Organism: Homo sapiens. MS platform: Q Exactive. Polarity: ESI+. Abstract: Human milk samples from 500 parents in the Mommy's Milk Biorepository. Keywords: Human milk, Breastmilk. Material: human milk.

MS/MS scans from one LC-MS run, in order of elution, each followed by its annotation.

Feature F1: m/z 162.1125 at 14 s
57.0340 2 C3H5O+
60.0812 19 C3H10N+
61.0289 16 C2H5O2+
61.0846 1
69.0338 3 C4H5O+ (C3H11NO2 lost)
73.0287 8 C3H5O2+ (C4H11NO lost)
81.0337 1 C5H5O+ (C2H11NO2 lost)
85.0285 24 C4H5O2+ (C3H11NO lost)
86.0319 1
91.0390 7 C3H7O3+ (C4H9N lost)
97.0285 5
99.0441 1 C5H7O2+ (C2H9NO lost)
102.0914 6 C5H12NO+ (C2H4O2 lost)
103.0390 26 C4H7O3+ (C3H9N lost)
104.0423 1
109.0285 1
127.0390 2
145.0496 1
162.1125 100 precursor
Ion formula C7H16NO3+; adduct and structure open.

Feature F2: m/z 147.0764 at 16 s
84.0445 100 C4H6NO+ (CH5NO2 lost)
85.0478 3
101.0710 3 C4H9N2O+ (CH2O2 lost)
102.0550 17 C4H8NO2+ (CH3NO lost)
130.0499 61 C5H8NO3+ (NH3 lost)
131.0532 4
147.0764 3 precursor
Putatively Glutamine (C5H10N2O3, [M+H]+): N=C(O)CCC(N)C(=O)O. (Carboxylic acids and derivatives)

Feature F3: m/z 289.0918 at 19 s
55.0184 3
57.0340 7 C3H5O+
61.0289 28 C2H5O2+
69.0338 15 C4H5O+
71.0494 3
73.0288 14 C3H5O2+
81.0337 12 C5H5O+
83.0493 5 C5H7O+
85.0286 100 C4H5O2+
86.0320 5
87.0443 3
91.0390 28 C3H7O3+
97.0285 63 C5H5O2+
98.0318 4
99.0442 10 C5H7O2+
103.0391 3
109.0285 13 C6H5O2+
111.0442 3
127.0391 41 C6H7O3+
128.0424 4
129.0546 7 C6H9O3+
145.0496 21 C6H9O4+
163.0599 4
Ion formula C12H17O8+; adduct and structure open.

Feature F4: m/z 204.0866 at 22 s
60.0813 17 C3H10N+
81.0337 3
84.0446 6 C4H6NO+
85.0286 100 C4H5O2+
86.0319 4
97.0285 2
126.0550 5 C6H8NO2+ (C2H6O3 lost)
138.0550 4 C7H8NO2+ (CH6O3 lost)
144.1020 3
145.0496 16 C6H9O4+ (C2H5NO lost)
146.9819 3
204.0865 4 precursor
Ion formula C8H14NO5+; adduct and structure open.

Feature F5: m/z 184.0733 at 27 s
60.0812 11 C3H10N+ protonated trimethylamine
71.0732 2
72.9373 2
84.9598 2
86.0965 56 C5H12N+ (H3PO4 lost)
87.0999 3
98.9841 2 H4O4P+ (C5H11N lost)
104.1069 2
107.0604 2
113.9637 15
114.9564 2
114.9637 1
117.9797 2
121.0761 1
124.9998 37 C2H6O4P+ (C3H9N lost)
126.0552 1
131.9744 3
137.0710 2
141.9586 3
149.0710 6
159.9689 2
167.0815 5
184.0733 100 precursor
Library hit: Phosphocholine; C5H14NO4P; [M+H]+; C[N+](C)(C)CCOP(=O)([O-])O. Compound class: Organic nitrogen compounds > Organonitrogen compounds.

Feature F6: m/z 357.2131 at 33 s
72.0811 8 C4H10N+
84.0446 4 C4H6NO+
84.0809 15 C5H10N+
118.0863 3
129.1023 100 C6H13N2O+
130.1056 5
139.0865 3
152.1093 2
195.1126 3
222.1237 11 C11H16N3O2+
223.1082 4 C11H15N2O3+
240.1343 22 C11H18N3O3+
241.1376 2
258.1452 12 C11H20N3O4+ (C5H9NO lost)
357.2130 18 precursor
Ion formula C16H29N4O5+; adduct and structure open.
Candidates, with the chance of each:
  Glu-Lys-Val, CC(C)C(NC(=O)C(CCCCN)NC(=O)C(N)CCC(=O)O)C(=O)O as [M+H-H2O]+ (0.17)
  CC(C)C(NC(=O)C(CCCCN)NC(=O)C1CCC(=O)N1)C(=O)O as [M+H]+ (in silico) (0.11)
  not listed (0.72)

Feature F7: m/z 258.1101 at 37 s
74.0967 18
86.0965 6 C5H12N+
104.1070 100 C5H14NO+
105.1103 5
125.0000 7 C2H6O4P+
184.0733 5 C5H15NO4P+ (C3H6O2 lost)
258.1094 12 precursor
Level 2: Glycero-3-phosphocholine | C8H20NO6P | [M+H]+ | C[N+](C)(C)CCOP(=O)([O-])OCC(O)CO. Belongs to Glycerophospholipids.

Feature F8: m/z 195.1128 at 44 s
54.0336 2 C3H4N+
58.0656 6 C3H8N+
68.0500 3 C4H6N+
69.9309 3
70.0654 35 C4H8N+
73.0287 4 C3H5O2+
80.0496 4 C5H6N+
83.9301 3
85.0285 3 C4H5O2+
89.0597 5
95.0491 3 C6H7O+
98.0601 15 C5H8NO+ (C5H7NO lost)
112.0756 3 C6H10NO+ (C4H5NO lost)
120.0445 11 C7H6NO+ (C3H9NO lost)
121.0283 4 C7H5O2+ (C3H10N2 lost)
131.9508 3
135.0441 16 C8H7O2+ (C2H8N2 lost)
138.0660 3
140.0457 3
148.0757 4 C9H10NO+ (CH5NO lost)
149.9614 4
150.0914 5 C9H12NO+ (CH3NO lost)
151.0865 3 C8H11N2O+ (C2H4O lost)
154.0861 3 C8H12NO2+ (C2H3N lost)
172.9776 5
178.0863 5 C10H12NO2+ (NH3 lost)
180.0595 2
184.8522 2
195.1128 100 precursor
Ion formula C10H15N2O2+; adduct and structure open.

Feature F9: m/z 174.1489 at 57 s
57.0704 21 C4H9+
67.0546 10 C5H7+
68.0499 7 C4H6N+
71.0494 9 C4H7O+
72.0811 100 C4H10N+
80.0498 70 C5H6N+ (C4H14O2 lost)
81.0337 23 C5H5O+ (C4H15NO lost)
82.0652 12 C5H8N+ (C4H12O2 lost)
83.0494 7 C5H7O+ (C4H13NO lost)
86.0602 37 C4H8NO+ (C5H12O lost)
90.0914 13 C4H12NO+ (C5H8O lost)
95.0856 10 C7H11+ (C2H9NO2 lost)
97.0648 14 C6H9O+ (C3H11NO lost)
99.0805 7 C6H11O+ (C3H9NO lost)
100.0756 9 C5H10NO+ (C4H10O lost)
100.1120 28 C6H14N+ (C3H6O2 lost)
108.0445 19
109.1013 14 C8H13+ (CH7NO2 lost)
111.0442 16
112.0759 10 C6H10NO+ (C3H10O lost)
113.0596 12
125.0029 11
126.0549 14
128.0706 8
128.1067 8 C7H14NO+ (C2H6O lost)
128.1434 26 C8H18N+ (CH2O2 lost)
129.0910 93 C7H13O2+ (C2H7N lost)
130.0943 9
134.0028 9
138.0551 25
139.0752 9
146.0600 9
146.0813 9
148.0757 12
157.0858 8
174.1491 37 precursor
Likely formula C9H19NO2 ([M+H]+, ion C9H20NO2+).

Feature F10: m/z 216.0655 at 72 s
54.9683 3
80.0497 30 C5H6N+
80.9482 6
81.0337 100 C5H5O+
82.0371 5
82.0654 7
84.9598 5
91.8915 4
93.0697 4
94.0654 5
95.0491 4 C6H7O+
95.0855 6
97.0650 5
101.0598 7
111.0440 24 C6H7O2+
122.0602 8
127.0759 4
129.0544 9
130.0652 4
139.0754 4
147.0915 5
152.0705 6
155.0703 32
160.0755 6 C10H10NO+ (C2O2 lost)
172.0757 6 C11H10NO+ (CO2 lost)
173.0809 29
175.0866 26
176.0706 7
181.0858 4
187.0872 6
188.0706 16 C11H10NO2+ (CO lost)
189.1026 14
199.0865 13
216.0659 10 precursor
Ion formula C12H10NO3+; adduct and structure open. Another ion of the same compound would help confirm this.

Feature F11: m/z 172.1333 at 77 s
55.0547 28 C4H7+
57.0340 11 C3H5O+
58.0656 82
67.0546 56 C5H7+
69.0702 32 C5H9+
71.0495 60 C4H7O+
72.0811 11
74.0603 19
81.0701 31 C6H9+ (C3H9NO2 lost)
83.0857 36 C6H11+ (C3H7NO2 lost)
84.9598 37
85.0650 16 C5H9O+ (C4H9NO lost)
93.0699 42 C7H9+ (C2H9NO2 lost)
95.0492 16 C6H7O+ (C3H11NO lost)
95.0855 23 C7H11+ (C2H7NO2 lost)
97.0648 25 C6H9O+ (C3H9NO lost)
98.0600 12
98.9842 12
99.0805 20 C6H11O+ (C3H7NO lost)
100.1121 66
107.0856 38 C8H11+ (CH7NO2 lost)
109.1012 100 C8H13+ (CH5NO2 lost)
111.0440 16
111.0804 91 C7H11O+ (C2H7NO lost)
113.0596 12 C6H9O2+ (C3H9N lost)
125.0961 57 C8H13O+ (CH5NO lost)
126.0550 40
127.0389 24
128.1070 39
130.9664 14
135.1167 14
138.0550 27
148.9771 22
153.0911 19
155.1069 19 C9H15O2+ (NH3 lost)
155.1180 15
Ion formula C9H18NO2+; adduct and structure open.

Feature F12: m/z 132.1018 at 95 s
52.0793 12
56.0499 13 C3H6N+ (C3H8O2 lost)
60.0448 26 C2H6NO+ (C4H8O lost)
67.0548 17 C5H7+ (CH7NO2 lost)
68.0498 20 C4H6N+ (C2H8O2 lost)
69.0338 42 C4H5O+ (C2H9NO lost)
72.0449 17 C3H6NO+ (C3H8O lost)
72.0810 34 C4H10N+ (C2H4O2 lost)
72.9373 29
74.0604 13 C3H8NO+ (C3H6O lost)
86.0239 15
86.0601 37 C4H8NO+ (C2H6O lost)
86.0965 100 C5H12N+ (CH2O2 lost)
87.0441 17 C4H7O2+ (C2H7N lost)
88.0214 19
90.0550 27 C3H8NO2+ (C3H6 lost)
97.0075 39
97.0284 22
102.0464 14
106.9920 70
113.0598 16
113.9635 19
114.0551 26
114.0914 42 C6H12NO+ (H2O lost)
115.0392 14
122.0190 19
125.0026 79
132.1019 79 precursor
Likely formula C6H13NO2 ([M+H]+, ion C6H14NO2+).

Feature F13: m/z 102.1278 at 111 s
56.0500 1
56.9653 2
57.0340 1
57.0704 1 C4H9+ (C2H7N lost)
58.0656 5 C3H8N+ (C3H8 lost)
60.0449 11
61.0401 1
72.0811 2 C4H10N+ (C2H6 lost)
74.0604 1
74.0967 13 C4H12N+ (C2H4 lost)
75.1001 1
79.0181 1
84.0809 2
84.9598 2
85.0286 2
97.0076 1
102.1278 100 precursor
Likely formula C6H15N ([M+H]+, ion C6H16N+). Class: Organonitrogen compounds.
Candidates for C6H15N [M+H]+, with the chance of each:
  Triethylamine, CCN(CC)CC (0.47)
  not listed (0.53)

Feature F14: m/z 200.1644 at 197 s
55.0548 7 C4H7+
58.0657 7
67.0546 13 C5H7+
69.0702 9 C5H9+
71.0496 15 C4H7O+
73.9708 6
74.0967 14
81.0700 46 C6H9+
85.0649 23 C5H9O+
86.0965 13
95.0493 6 C6H7O+
95.0855 31 C7H11+
99.0442 7 C5H7O2+
107.0854 8 C8H11+ (C3H11NO2 lost)
115.9794 9
119.0858 12 C9H11+ (C2H11NO2 lost)
121.1009 6 C9H13+ (C2H9NO2 lost)
123.0553 8
123.1169 11 C9H15+ (C2H7NO2 lost)
124.0072 7
127.0392 6
128.1434 100
128.9504 13
131.9744 12
137.0603 6
137.0963 8 C9H13O+ (C2H9NO lost)
140.0711 7
147.1169 18 C11H15+ (2 H2O + NH3 lost)
158.1544 8 C9H20NO+ (C2H2O lost)
160.0756 7
163.0867 9
165.1277 10 C11H17O+ (H2O + NH3 lost)
167.1071 7
170.1779 15
182.0812 7
183.1379 12 C11H19O2+ (NH3 lost)
Ion formula C11H22NO2+; adduct and structure open.

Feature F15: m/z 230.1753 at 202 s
52.8985 3
53.9999 3
67.0548 4
79.9873 3
80.0497 4
81.0699 6 C6H9+
83.0857 5 C6H11+
91.8915 4
93.0699 7 C7H9+
97.0646 6 C6H9O+
100.0757 5 C5H10NO+
107.0854 5 C8H11+
109.1013 8 C8H13+
119.0855 5 C9H11+
121.1012 8 C9H13+
133.1013 5 C10H13+ (C2H11NO3 lost)
137.0962 9 C9H13O+ (C3H11NO2 lost)
138.0913 5
149.1327 24 C11H17+ (CH7NO3 lost)
159.1171 8 C12H15+ (H9NO3 lost)
166.1594 22 C11H20N+ (CH2O2 + H2O lost)
166.1658 4
167.1431 10 C11H19O+ (CH5NO2 lost)
177.1277 19 C12H17O+ (2 H2O + NH3 lost)
184.1700 6 C11H22NO+ (CH2O2 lost)
194.1540 8 C12H20NO+ (2 H2O lost)
195.1380 29 C12H19O2+ (H2O + NH3 lost)
203.0825 4
212.1279 8
212.1647 100 C12H22NO2+ (H2O lost)
213.0662 8
213.1487 11 C12H21O3+ (NH3 lost)
213.1678 17
Likely formula C12H23NO3 ([M+H]+, ion C12H24NO3+). Class: Fatty Acyls.
Candidates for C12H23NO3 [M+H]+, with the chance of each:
  12-amino-12-oxododecanoic acid, NC(=O)CCCCCCCCCCC(=O)O (in silico) (0.21)
  not listed (0.79)

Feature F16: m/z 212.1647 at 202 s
55.0548 33 C4H7+
67.0546 32 C5H7+
69.0702 36 C5H9+
72.0811 50 C4H10N+
73.0400 57
81.0337 41 C5H5O+
81.0701 42 C6H9+
82.9450 48
83.0856 58 C6H11+
88.0758 96 C4H10NO+
93.0698 45 C7H9+
95.0854 47 C7H11+
96.0808 70 C6H10N+
97.0646 40 C6H9O+
97.1012 34 C7H13+
100.1122 73 C6H14N+
107.0857 64 C8H11+
111.0440 65 C6H7O2+
111.0804 38 C7H11O+
119.0853 36 C9H11+ (C3H11NO2 lost)
121.1011 72 C9H13+ (C3H9NO2 lost)
123.0805 37 C8H11O+ (C4H11NO lost)
126.1277 59 C8H16N+ (C4H6O2 lost)
137.0962 42 C9H13O+ (C3H9NO lost)
141.1387 78
149.1325 100 C11H17+ (CH5NO2 lost)
166.1594 40 C11H20N+ (CH2O2 lost)
167.1544 84
170.0814 34
177.1277 35 C12H17O+ (H2O + NH3 lost)
185.0712 38
194.0811 47
195.0766 30
195.1132 33
195.1379 38 C12H19O2+ (NH3 lost)
212.1647 86 precursor
Ion formula C12H22NO2+; adduct and structure open.

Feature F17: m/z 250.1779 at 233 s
57.0340 3 C3H5O+
57.0704 9 C4H9+
59.0497 52 C3H7O+
60.0530 5
111.0442 4 C6H7O2+
131.8505 4
132.0854 4
150.0114 4
173.0712 10
187.0865 7
195.7721 4
215.0813 10
219.2596 4
233.0922 16
243.2911 4
250.1780 100 precursor
Ion formula C13H25NNaO2+; adduct and structure open. Another ion of the same compound would help confirm this.

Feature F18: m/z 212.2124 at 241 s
55.0548 10 C4H7+
67.0546 14 C5H7+
68.9874 10
70.0655 26 C4H8N+
72.0811 43 C4H10N+
81.0338 14
81.0701 23 C6H9+
82.9451 24
83.0857 13 C6H11+
88.0759 50
95.0495 14
95.0855 12 C7H11+
96.0810 50 C6H10N+
98.0965 36 C6H12N+
100.1122 52 C6H14N+
109.1012 12 C8H13+
111.0440 31
112.0996 12
121.1011 17
124.1119 12 C8H14N+ (C4H12N2 lost)
126.0549 16
126.1278 40 C8H16N+ (C4H10N2 lost)
139.1229 15 C8H15N2+ (C4H11N lost)
141.1387 100 C8H17N2+ (C4H9N lost)
149.0962 15
167.1545 75 C10H19N2+ (C2H7N lost)
169.1704 12 C10H21N2+ (C2H5N lost)
177.0908 11
177.1025 10
177.1280 12
185.0711 24
194.0815 22
195.0765 18
195.1133 13
195.1381 14
212.2122 78 precursor
Ion formula C12H26N3+; adduct and structure open. Another ion of the same compound would help confirm this.
